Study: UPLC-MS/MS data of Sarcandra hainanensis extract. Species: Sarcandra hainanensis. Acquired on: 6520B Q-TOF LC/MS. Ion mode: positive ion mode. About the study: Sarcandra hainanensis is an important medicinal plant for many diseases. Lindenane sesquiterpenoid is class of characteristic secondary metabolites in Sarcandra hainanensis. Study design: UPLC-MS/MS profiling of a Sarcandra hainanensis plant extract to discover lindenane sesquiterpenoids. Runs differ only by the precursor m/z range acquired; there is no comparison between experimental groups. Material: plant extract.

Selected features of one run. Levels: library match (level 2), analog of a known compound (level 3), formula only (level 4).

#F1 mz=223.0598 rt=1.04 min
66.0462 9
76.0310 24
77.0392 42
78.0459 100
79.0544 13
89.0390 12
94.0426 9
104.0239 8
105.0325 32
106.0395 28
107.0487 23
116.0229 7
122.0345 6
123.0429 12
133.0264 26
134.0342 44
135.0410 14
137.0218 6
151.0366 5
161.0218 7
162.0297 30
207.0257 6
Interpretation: Isofraxidin, C11H10O5, [M+H]+, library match (level 2). SMILES COc1cc2ccc(=O)oc2c(OC)c1O Could also be Fraxidin (COc1cc2ccc(=O)oc2c(O)c1OC).
Peak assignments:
161.0218 C9H5O3+ (C2H6O2 lost)
137.0218 C7H5O3+ (C4H6O2 lost)
133.0264 C8H5O2+ (C3H6O3 lost)
123.0429 C7H7O2+
107.0487 C7H7O+
105.0325 C7H5O+
89.0390 C7H5+
79.0544 C6H7+
77.0392 C6H5+

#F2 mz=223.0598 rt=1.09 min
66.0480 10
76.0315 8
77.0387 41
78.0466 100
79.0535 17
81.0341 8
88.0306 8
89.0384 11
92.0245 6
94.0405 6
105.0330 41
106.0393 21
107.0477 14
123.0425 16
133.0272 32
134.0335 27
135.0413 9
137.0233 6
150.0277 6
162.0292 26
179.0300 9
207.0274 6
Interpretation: Neutral formula C11H10O5 ([M+H]+); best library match Isofraxidin, SMILES COc1cc2ccc(=O)oc2c(OC)c1O. The isomer Fraxidin (COc1cc2ccc(=O)oc2c(O)c1OC) fits about as well.
Peak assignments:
207.0274 C10H7O5+ (CH4 lost)
137.0233 C7H5O3+ (C4H6O2 lost)
133.0272 C8H5O2+ (C3H6O3 lost)
123.0425 C7H7O2+
107.0477 C7H7O+
105.0330 C7H5O+
89.0384 C7H5+
81.0341 C5H5O+
79.0535 C6H7+
77.0387 C6H5+

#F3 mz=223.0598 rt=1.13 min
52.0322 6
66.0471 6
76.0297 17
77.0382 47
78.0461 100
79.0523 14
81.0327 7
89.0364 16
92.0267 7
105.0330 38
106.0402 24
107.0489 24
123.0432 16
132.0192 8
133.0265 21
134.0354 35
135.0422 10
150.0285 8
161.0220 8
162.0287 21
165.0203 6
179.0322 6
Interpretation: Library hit: Isofraxidin; C11H10O5; [M+H]+; COc1cc2ccc(=O)oc2c(OC)c1O. The isomer Fraxidin (COc1cc2ccc(=O)oc2c(O)c1OC) fits about as well.
Peak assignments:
179.0322 C9H7O4+ (C2H4O lost)
161.0220 C9H5O3+ (C2H6O2 lost)
135.0422 C8H7O2+ (C3H4O3 lost)
133.0265 C8H5O2+ (C3H6O3 lost)
123.0432 C7H7O2+
107.0489 C7H7O+
105.0330 C7H5O+
81.0327 C5H5O+
77.0382 C6H5+

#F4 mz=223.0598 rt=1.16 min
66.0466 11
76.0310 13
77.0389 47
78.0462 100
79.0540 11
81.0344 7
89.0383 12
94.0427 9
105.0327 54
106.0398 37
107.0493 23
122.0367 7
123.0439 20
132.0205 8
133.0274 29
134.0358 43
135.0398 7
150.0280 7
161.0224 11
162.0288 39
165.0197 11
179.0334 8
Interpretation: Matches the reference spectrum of Isofraxidin. Formula C11H10O5, ion [M+H]+, structure c1cc(=O)oc2c(OC)c(O)c(OC)cc12. Alternative with the same formula: Fraxidin (COc1cc2ccc(=O)oc2c(O)c1OC).
Peak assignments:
179.0334 C9H7O4+ (C2H4O lost)
161.0224 C9H5O3+ (C2H6O2 lost)
133.0274 C8H5O2+ (C3H6O3 lost)
123.0439 C7H7O2+
107.0493 C7H7O+
105.0327 C7H5O+
89.0383 C7H5+
81.0344 C5H5O+
79.0540 C6H7+
77.0389 C6H5+

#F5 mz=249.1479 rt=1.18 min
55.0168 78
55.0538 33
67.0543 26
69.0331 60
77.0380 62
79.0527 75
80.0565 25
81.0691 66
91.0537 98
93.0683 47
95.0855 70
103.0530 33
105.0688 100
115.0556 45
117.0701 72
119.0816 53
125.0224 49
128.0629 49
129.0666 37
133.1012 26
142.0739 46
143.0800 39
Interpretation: Ion C15H21O3+, likely [M+H]+ of C15H20O3; structure open. Likely class: Prenol lipids. (p = 0.91).
Peak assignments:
125.0224 C6H5O3+
117.0701 C9H9+
105.0688 C8H9+
103.0530 C8H7+
95.0855 C7H11+
93.0683 C7H9+
91.0537 C7H7+
81.0691 C6H9+
79.0527 C6H7+
77.0380 C6H5+
69.0331 C4H5O+
67.0543 C5H7+
55.0538 C4H7+
55.0168 C3H3O+

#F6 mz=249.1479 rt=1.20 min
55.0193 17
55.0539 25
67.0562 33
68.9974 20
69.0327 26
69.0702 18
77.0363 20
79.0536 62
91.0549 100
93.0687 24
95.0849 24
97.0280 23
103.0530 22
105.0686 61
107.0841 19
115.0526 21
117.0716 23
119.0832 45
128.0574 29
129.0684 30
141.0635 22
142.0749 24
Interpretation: Ion C15H21O3+, likely [M+H]+ of C15H20O3; structure open. (p = 0.92).
Peak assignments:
115.0526 C9H7+
107.0841 C8H11+
105.0686 C8H9+
103.0530 C8H7+
97.0280 C5H5O2+
95.0849 C7H11+
93.0687 C7H9+
91.0549 C7H7+
79.0536 C6H7+
69.0702 C5H9+
69.0327 C4H5O+
68.9974 C3HO2+
55.0539 C4H7+

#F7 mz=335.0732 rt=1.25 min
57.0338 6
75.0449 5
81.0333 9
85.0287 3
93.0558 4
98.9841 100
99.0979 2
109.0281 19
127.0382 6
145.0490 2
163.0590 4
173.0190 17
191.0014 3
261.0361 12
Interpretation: Ion C9H20O11P+, likely [M+H]+ of C9H19O11P; structure open. (p = 0.99).
Ranked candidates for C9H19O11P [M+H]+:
Glycerylphosphoinositol, O=P(O)(OCC(O)CO)OC1C(O)C(O)C(O)C(O)C1O: 0.39
O=P(O)(OCC(O)CO)OC1OC(CO)C(O)C(O)C1O: 0.04
O=P(O)(OC(CO)CO)OC1C(O)C(O)C(O)C(O)C1O (in silico): 0.03
none of these: 0.54
Peak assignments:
261.0361 C6H14O9P+ (C3H6O2 lost)
173.0190 C3H10O6P+
127.0382 C6H7O3+
109.0281 C6H5O2+
98.9841 H4O4P+
81.0333 C5H5O+
75.0449 C3H7O2+
57.0338 C3H5O+

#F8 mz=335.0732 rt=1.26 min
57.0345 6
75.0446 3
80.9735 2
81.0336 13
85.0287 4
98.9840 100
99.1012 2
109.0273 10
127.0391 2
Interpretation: Ion C9H20O11P+, likely [M+H]+ of C9H19O11P; structure open. (p = 0.95).
Ranked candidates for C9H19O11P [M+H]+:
Glycerylphosphoinositol, O=P(O)(OCC(O)CO)OC1C(O)C(O)C(O)C(O)C1O: 0.39
O=P(O)(OCC(O)CO)OC1OC(CO)C(O)C(O)C1O: 0.04
O=P(O)(OC(CO)CO)OC1C(O)C(O)C(O)C(O)C1O (in silico): 0.03
none of these: 0.54
Peak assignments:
109.0273 C6H5O2+
98.9840 H4O4P+
85.0287 C4H5O2+
81.0336 C5H5O+
57.0345 C3H5O+

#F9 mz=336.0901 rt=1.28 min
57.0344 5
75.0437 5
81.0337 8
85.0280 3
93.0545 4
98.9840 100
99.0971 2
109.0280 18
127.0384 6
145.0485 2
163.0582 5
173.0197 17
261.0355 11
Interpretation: No annotation.

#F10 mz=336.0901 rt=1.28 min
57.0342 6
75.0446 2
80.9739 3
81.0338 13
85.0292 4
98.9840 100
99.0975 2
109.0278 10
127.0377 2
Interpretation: Not annotated.

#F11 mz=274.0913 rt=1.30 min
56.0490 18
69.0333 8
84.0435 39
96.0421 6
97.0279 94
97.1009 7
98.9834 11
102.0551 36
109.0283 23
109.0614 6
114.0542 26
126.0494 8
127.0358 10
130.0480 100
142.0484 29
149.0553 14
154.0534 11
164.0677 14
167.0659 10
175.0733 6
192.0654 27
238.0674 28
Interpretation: Ion formula C11H16NO7+; adduct and structure open. (p = 0.99).
Ranked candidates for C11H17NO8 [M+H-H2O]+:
N-Fructosyl pyroglutamate, O=C(O)C1CCC(=O)N1CC1(O)OC(CO)C(O)C1O: 0.12
O=C(O)C1CCC(=O)N1CC1(O)OCC(O)C(O)C1O: 0.07
O=C(CN1C(=O)CCC1C(=O)O)C(O)C(O)C(O)CO: 0.04
none of these: 0.77
Peak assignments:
192.0654 C10H10NO3+ (CH6O4 lost)
142.0484 C6H8NO3+
130.0480 C5H8NO3+
114.0542 C5H8NO2+
109.0283 C6H5O2+
102.0551 C4H8NO2+
97.1009 C7H13+
97.0279 C5H5O2+
84.0435 C4H6NO+
69.0333 C4H5O+
56.0490 C3H6N+

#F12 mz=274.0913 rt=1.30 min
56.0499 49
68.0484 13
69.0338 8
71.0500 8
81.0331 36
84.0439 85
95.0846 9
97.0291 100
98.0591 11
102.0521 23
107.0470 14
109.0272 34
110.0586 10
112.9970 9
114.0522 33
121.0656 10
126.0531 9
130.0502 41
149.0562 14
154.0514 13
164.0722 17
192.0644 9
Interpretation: Ion formula C11H16NO7+; adduct and structure open. (p = 0.96).
Ranked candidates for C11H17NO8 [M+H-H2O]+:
O=C(O)C1CCC(=O)N1CC1(O)OCC(O)C(O)C1O: 0.08
N-Fructosyl pyroglutamate, O=C(O)C1CCC(=O)N1CC1(O)OC(CO)C(O)C1O: 0.04
none of these: 0.88
Peak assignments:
192.0644 C10H10NO3+ (CH6O4 lost)
130.0502 C5H8NO3+
126.0531 C6H8NO2+
121.0656 C8H9O+
110.0586 C6H8NO+
109.0272 C6H5O2+
98.0591 C5H8NO+
97.0291 C5H5O2+
95.0846 C7H11+
84.0439 C4H6NO+
81.0331 C5H5O+
71.0500 C4H7O+
69.0338 C4H5O+
68.0484 C4H6N+
56.0499 C3H6N+
